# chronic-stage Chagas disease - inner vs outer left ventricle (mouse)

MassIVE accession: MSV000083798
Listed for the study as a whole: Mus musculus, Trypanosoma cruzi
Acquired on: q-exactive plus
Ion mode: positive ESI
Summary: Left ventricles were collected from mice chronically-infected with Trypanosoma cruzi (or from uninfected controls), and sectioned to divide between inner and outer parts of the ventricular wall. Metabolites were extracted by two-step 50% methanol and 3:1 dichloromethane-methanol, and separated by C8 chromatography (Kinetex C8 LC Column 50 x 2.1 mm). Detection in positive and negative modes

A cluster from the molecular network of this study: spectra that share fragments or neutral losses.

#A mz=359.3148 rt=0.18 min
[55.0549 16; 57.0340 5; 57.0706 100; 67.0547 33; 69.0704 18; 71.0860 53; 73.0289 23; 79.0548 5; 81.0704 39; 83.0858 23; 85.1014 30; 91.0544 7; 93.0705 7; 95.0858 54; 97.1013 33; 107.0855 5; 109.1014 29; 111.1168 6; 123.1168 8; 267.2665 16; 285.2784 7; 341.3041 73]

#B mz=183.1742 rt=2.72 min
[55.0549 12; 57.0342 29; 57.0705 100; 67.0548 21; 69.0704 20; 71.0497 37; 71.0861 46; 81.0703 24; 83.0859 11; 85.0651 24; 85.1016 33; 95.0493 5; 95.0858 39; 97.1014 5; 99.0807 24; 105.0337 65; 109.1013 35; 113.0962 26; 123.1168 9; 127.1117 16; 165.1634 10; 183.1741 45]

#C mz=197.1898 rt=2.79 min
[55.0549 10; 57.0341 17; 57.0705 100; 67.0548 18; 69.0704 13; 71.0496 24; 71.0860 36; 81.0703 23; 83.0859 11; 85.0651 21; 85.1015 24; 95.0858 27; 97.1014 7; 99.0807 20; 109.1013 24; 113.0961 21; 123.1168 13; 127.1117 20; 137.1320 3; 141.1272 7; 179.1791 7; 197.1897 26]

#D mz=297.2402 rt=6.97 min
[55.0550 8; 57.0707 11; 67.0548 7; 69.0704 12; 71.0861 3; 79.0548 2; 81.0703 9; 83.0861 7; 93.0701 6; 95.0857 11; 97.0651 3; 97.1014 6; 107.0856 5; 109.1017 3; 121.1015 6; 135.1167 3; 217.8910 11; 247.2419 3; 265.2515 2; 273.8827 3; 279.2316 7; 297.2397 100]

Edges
A - D: 62.0746 (+C3H10O)
A - C: 162.1250 (+C8H18O3)
C - B: 14.0156 (+CH2)

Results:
D: Tentative: FA 18:2;O (C18H32O3, [M+H]+). Belongs to fatty acid.
A: Fragments: 341.3041 C21H41O3+, 95.0858 C7H11+, 57.0706 C4H9+. C21H43O4+; most likely C21H42O4 as [M+H]+. No structure assigned. Likely class: Glycerolipids.
C: The ion is C13H25O+.
B: The ion is C12H23O+.
